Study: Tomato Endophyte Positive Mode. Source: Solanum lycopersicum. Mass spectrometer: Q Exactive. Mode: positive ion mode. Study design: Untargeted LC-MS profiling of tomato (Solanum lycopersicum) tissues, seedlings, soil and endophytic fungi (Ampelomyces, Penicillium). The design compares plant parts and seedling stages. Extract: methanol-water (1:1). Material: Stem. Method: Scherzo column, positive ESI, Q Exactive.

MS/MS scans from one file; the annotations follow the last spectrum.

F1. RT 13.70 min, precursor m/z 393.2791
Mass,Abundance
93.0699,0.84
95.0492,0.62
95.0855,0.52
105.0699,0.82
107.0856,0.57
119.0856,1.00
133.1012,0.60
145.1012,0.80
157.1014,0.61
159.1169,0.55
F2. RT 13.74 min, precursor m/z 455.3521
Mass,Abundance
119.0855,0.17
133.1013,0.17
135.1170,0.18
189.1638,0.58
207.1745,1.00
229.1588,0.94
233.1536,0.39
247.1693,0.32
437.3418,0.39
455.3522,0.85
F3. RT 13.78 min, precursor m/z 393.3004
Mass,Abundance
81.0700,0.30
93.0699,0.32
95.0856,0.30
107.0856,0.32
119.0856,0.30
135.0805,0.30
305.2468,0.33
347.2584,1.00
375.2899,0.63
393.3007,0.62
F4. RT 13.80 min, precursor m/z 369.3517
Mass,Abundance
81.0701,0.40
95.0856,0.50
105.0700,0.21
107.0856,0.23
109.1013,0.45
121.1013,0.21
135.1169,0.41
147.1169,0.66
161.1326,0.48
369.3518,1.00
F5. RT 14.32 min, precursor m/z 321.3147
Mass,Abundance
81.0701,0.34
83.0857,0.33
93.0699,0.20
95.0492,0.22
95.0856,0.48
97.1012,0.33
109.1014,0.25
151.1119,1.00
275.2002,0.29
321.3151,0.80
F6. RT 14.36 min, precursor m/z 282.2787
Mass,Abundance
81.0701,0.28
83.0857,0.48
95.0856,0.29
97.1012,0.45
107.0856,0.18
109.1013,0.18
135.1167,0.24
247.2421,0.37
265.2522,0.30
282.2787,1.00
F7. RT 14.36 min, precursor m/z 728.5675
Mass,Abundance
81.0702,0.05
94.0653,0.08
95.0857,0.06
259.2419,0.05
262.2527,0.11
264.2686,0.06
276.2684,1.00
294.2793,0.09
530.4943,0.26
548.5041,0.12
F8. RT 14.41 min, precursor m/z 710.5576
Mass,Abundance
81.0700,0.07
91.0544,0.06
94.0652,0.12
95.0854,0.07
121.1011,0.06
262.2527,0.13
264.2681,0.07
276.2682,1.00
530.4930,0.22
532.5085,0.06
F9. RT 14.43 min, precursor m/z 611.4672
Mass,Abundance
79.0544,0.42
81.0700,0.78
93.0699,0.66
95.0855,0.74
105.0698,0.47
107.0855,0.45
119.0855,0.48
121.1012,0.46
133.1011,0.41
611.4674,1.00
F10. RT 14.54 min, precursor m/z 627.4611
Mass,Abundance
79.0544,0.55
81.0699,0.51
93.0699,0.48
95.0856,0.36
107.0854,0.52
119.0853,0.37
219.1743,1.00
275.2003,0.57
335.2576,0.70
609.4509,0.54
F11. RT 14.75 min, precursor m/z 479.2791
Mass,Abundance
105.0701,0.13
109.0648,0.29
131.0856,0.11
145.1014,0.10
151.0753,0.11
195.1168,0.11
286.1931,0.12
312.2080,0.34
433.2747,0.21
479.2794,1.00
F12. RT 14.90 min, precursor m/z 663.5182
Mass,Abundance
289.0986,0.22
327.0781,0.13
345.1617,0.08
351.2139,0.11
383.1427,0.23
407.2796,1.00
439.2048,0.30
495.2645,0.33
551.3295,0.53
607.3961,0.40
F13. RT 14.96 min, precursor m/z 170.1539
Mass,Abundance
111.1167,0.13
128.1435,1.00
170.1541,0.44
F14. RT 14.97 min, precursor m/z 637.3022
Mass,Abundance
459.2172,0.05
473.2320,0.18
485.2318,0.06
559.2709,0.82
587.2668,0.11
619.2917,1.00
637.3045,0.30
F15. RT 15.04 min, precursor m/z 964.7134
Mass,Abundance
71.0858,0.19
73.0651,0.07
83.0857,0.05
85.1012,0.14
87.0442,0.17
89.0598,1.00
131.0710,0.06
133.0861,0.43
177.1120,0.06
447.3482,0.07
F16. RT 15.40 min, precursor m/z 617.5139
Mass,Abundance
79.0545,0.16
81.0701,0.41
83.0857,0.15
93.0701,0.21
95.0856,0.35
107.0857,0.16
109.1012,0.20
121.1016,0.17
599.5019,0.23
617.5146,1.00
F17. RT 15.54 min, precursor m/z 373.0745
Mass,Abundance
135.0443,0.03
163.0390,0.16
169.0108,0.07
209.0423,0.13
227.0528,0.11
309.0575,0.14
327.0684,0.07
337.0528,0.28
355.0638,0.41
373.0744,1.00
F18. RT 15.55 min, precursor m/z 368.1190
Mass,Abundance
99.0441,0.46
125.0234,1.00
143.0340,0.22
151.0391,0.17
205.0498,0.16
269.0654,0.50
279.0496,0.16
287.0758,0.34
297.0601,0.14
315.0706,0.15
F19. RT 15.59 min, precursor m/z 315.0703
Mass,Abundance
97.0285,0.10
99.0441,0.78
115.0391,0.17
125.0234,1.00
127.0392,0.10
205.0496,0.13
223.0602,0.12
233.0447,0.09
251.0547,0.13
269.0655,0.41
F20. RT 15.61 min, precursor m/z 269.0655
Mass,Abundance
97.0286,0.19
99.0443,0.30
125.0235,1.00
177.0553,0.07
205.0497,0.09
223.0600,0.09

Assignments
F1 (393.2791): C27H37O2+; most likely C27H36O2 as [M+H]+. No structure assigned. Likely class: Prenol lipids.
Structure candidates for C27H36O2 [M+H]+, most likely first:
3-hydroxy-10'-apo-alpha-carotenal, CC(C=CC=O)=CC=CC=C(C)C=CC=C(C)C=CC1C(C)=CC(O)CC1(C)C (37%)
other (63%)
Assigned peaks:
m/z 93.0699 C7H9+
m/z 95.0492 C6H7O+
m/z 95.0855 C7H11+
m/z 105.0699 C8H9+
m/z 107.0856 C8H11+
m/z 119.0856 C9H11+
m/z 133.1012 C10H13+
m/z 145.1012 C11H13+
m/z 157.1014 C12H13+
m/z 159.1169 C12H15+
F2 (455.3521): Composition C30H47O3+; not identified further. Likely class: Prenol lipids.
Assigned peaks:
m/z 119.0855 C9H11+
m/z 133.1013 C10H13+
m/z 135.1170 C10H15+
m/z 189.1638 C14H21+
m/z 207.1745 C14H23O+
m/z 229.1588 C16H21O+
m/z 233.1536 C15H21O2+
m/z 247.1693 C16H23O2+
m/z 437.3418 C30H45O2+ (loss of H2O)
m/z 455.3522 C30H47O3+ precursor
F3 (393.3004): Best ion formula, uncertain: C24H41O4+.
Assigned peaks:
m/z 81.0700 C6H9+
m/z 93.0699 C7H9+
m/z 95.0856 C7H11+
m/z 107.0856 C8H11+
m/z 119.0856 C9H11+
m/z 135.0805 C9H11O+
m/z 305.2468 C20H33O2+ (loss of C4H8O2)
m/z 347.2584 C22H35O3+ (loss of C2H6O)
m/z 375.2899 C24H39O3+ (loss of H2O)
m/z 393.3007 C24H41O4+ precursor
F4 (369.3517): Composition C27H45+; not identified further. Likely class: Steroids and steroid derivatives.
Assigned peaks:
m/z 81.0701 C6H9+
m/z 95.0856 C7H11+
m/z 105.0700 C8H9+
m/z 107.0856 C8H11+
m/z 109.1013 C8H13+
m/z 121.1013 C9H13+
m/z 135.1169 C10H15+
m/z 147.1169 C11H15+
m/z 161.1326 C12H17+
m/z 369.3518 C27H45+ precursor
F5 (321.3147): Composition C22H41O+; not identified further.
Assigned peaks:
m/z 81.0701 C6H9+
m/z 83.0857 C6H11+
m/z 93.0699 C7H9+
m/z 95.0492 C6H7O+
m/z 95.0856 C7H11+
m/z 97.1012 C7H13+
m/z 109.1014 C8H13+
m/z 151.1119 C10H15O+ (loss of C12H26)
m/z 321.3151 C22H41O+ precursor
F6 (282.2787): FA 18:1 amide, C18H35NO, [M+H]+ (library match). Belongs to fatty acid amide.
Assigned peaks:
m/z 81.0701 C6H9+
m/z 83.0857 C6H11+ (loss of C12H25NO)
m/z 95.0856 C7H11+ (loss of C11H25NO)
m/z 97.1012 C7H13+ (loss of C11H23NO)
m/z 107.0856 C8H11+ (loss of C10H25NO)
m/z 109.1013 C8H13+ (loss of C10H23NO)
m/z 135.1167 C10H15+ (loss of C8H21NO)
m/z 247.2421 C18H31+ (loss of H2O + NH3)
m/z 265.2522 C18H33O+ (loss of NH3)
m/z 282.2787 C18H36NO+ precursor
F7 (728.5675): [M+H]+ of HexCer 35:2;O3, C41H77NO9.
Assigned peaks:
m/z 81.0702 C6H9+
m/z 94.0653 C6H8N+
m/z 95.0857 C7H11+
m/z 259.2419 C19H31+
m/z 262.2527 C18H32N+
m/z 264.2686 C18H34N+
m/z 276.2684 C19H34N+
m/z 294.2793 C19H36NO+
m/z 530.4943 C35H64NO2+ (loss of C6H14O7)
m/z 548.5041 C35H66NO3+ (loss of C6H12O6)
F8 (710.5576): Composition C41H76NO8+; not identified further. Likely class: Sphingolipids.
Assigned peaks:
m/z 81.0700 C6H9+
m/z 91.0544 C7H7+
m/z 94.0652 C6H8N+
m/z 95.0854 C7H11+
m/z 121.1011 C9H13+
m/z 262.2527 C18H32N+
m/z 264.2681 C18H34N+
m/z 276.2682 C19H34N+
m/z 530.4930 C35H64NO2+ (loss of C6H12O6)
m/z 532.5085 C35H66NO2+ (loss of C6H10O6)
F9 (611.4672): Composition C39H63O5+; not identified further.
Assigned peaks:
m/z 79.0544 C6H7+
m/z 81.0700 C6H9+
m/z 93.0699 C7H9+
m/z 95.0855 C7H11+
m/z 105.0698 C8H9+
m/z 107.0855 C8H11+
m/z 119.0855 C9H11+
m/z 121.1012 C9H13+
m/z 133.1011 C10H13+
m/z 611.4674 C39H63O5+ precursor
F10 (627.4611): Best ion formula, uncertain: C39H63O6+.
Assigned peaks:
m/z 79.0544 C6H7+
m/z 81.0699 C6H9+
m/z 93.0699 C7H9+
m/z 95.0856 C7H11+
m/z 107.0854 C8H11+
m/z 119.0853 C9H11+
m/z 219.1743 C15H23O+
m/z 275.2003 C18H27O2+
m/z 335.2576 C21H35O3+
m/z 609.4509 C39H61O5+ (loss of H2O)
F11 (479.2791): Composition C30H39O5+; not identified further.
Assigned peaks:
m/z 105.0701 C8H9+
m/z 109.0648 C7H9O+
m/z 131.0856 C10H11+
m/z 145.1014 C11H13+
m/z 151.0753 C9H11O2+
m/z 195.1168 C15H15+
m/z 286.1931 C19H26O2+•
m/z 312.2080 C21H28O2+•
m/z 433.2747 C29H37O3+ (loss of CH2O2)
m/z 479.2794 C30H39O5+ precursor
F12 (663.5182): Not annotated.
F13 (170.1539): C10H20NO+; most likely C10H19NO as [M+H]+. No structure assigned.
Assigned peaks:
m/z 111.1167 C8H15+ (loss of C2H5NO)
m/z 128.1435 C8H18N+ (loss of C2H2O)
m/z 170.1541 C10H20NO+ precursor
F14 (637.3022): C37H41N4O6+; most likely C37H40N4O6 as [M+H]+. No structure assigned. Likely class: Tetrapyrroles and derivatives.
Assigned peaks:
m/z 559.2709 C35H35N4O3+ (loss of C2H6O3)
m/z 587.2668 C36H35N4O4+ (loss of CH6O2)
m/z 619.2917 C37H39N4O5+ (loss of H2O)
m/z 637.3045 C37H41N4O6+ precursor
F15 (964.7134): C48H102NO17+; most likely C48H98O17 as [M+NH4]+. No structure assigned.
Structure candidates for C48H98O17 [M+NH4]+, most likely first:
CCCCCCCCCCCCCCCCOCCOCCOCCOCCOCCOCCOCCOCCOCCOCCOCCOCCOCCOCCOCCOCCO (30%)
other (70%)
Assigned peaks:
m/z 71.0858 C5H11+
m/z 73.0651 C4H9O+
m/z 83.0857 C6H11+
m/z 85.1012 C6H13+
m/z 87.0442 C4H7O2+
m/z 89.0598 C4H9O2+
m/z 131.0710 C6H11O3+
m/z 133.0861 C6H13O3+
m/z 177.1120 C8H17O4+
m/z 447.3482 C28H47O4+
F16 (617.5139): Best ion formula, uncertain: C39H69O5+.
Assigned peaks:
m/z 79.0545 C6H7+
m/z 81.0701 C6H9+
m/z 83.0857 C6H11+
m/z 93.0701 C7H9+
m/z 95.0856 C7H11+
m/z 107.0857 C8H11+
m/z 109.1012 C8H13+
m/z 121.1016 C9H13+
m/z 599.5019 C39H67O4+ (loss of H2O)
m/z 617.5146 C39H69O5+ precursor
F17 (373.0745): C13H18NaO11+; most likely C13H18O11 as [M+Na]+. No structure assigned. Likely class: Carboxylic acids and derivatives.
Assigned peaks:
m/z 135.0443 C8H7O2+
m/z 163.0390 C9H7O3+
m/z 169.0108 C5H6NaO5+
m/z 209.0423 C8H10NaO5+ (loss of C5H8O6)
m/z 227.0528 C8H12NaO6+ (loss of C5H6O5)
m/z 309.0575 C12H14NaO8+ (loss of CH2O2 + H2O)
m/z 327.0684 C12H16NaO9+ (loss of CH2O2)
m/z 355.0638 C13H16NaO10+ (loss of H2O)
m/z 373.0744 C13H18NaO11+ precursor
F18 (368.1190): Composition C13H22NO11+; not identified further.
Assigned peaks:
m/z 99.0441 C5H7O2+
m/z 125.0234 C6H5O3+
m/z 143.0340 C6H7O4+
m/z 151.0391 C8H7O3+
m/z 205.0498 C11H9O4+ (loss of C2H13NO7)
m/z 269.0654 C12H13O7+ (loss of CH9NO4)
m/z 279.0496 C13H11O7+ (loss of H11NO4)
m/z 287.0758 C12H15O8+ (loss of CH7NO3)
m/z 297.0601 C13H13O8+ (loss of H9NO3)
m/z 315.0706 C13H15O9+ (loss of 2 H2O + NH3)
F19 (315.0703): The ion is best explained as C13H15O9+.
Assigned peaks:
m/z 97.0285 C5H5O2+
m/z 99.0441 C5H7O2+
m/z 115.0391 C5H7O3+
m/z 125.0234 C6H5O3+ (loss of C7H10O6)
m/z 127.0392 C6H7O3+ (loss of C7H8O6)
m/z 205.0496 C11H9O4+ (loss of C2H6O5)
m/z 223.0602 C11H11O5+ (loss of C2H4O4)
m/z 233.0447 C12H9O5+ (loss of CH6O4)
m/z 251.0547 C12H11O6+ (loss of CH2O2 + H2O)
m/z 269.0655 C12H13O7+ (loss of CH2O2)
F20 (269.0655): Best ion formula, uncertain: C12H13O7+. Co-elutes with F18, which gives this ion as a fragment: possibly formed in the source.
Assigned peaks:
m/z 97.0286 C5H5O2+ (loss of C7H8O5)
m/z 99.0443 C5H7O2+ (loss of C7H6O5)
m/z 125.0235 C6H5O3+ (loss of C6H8O4)
m/z 177.0553 C10H9O3+ (loss of C2H4O4)
m/z 205.0497 C11H9O4+ (loss of CH2O2 + H2O)
m/z 223.0600 C11H11O5+ (loss of CH2O2)
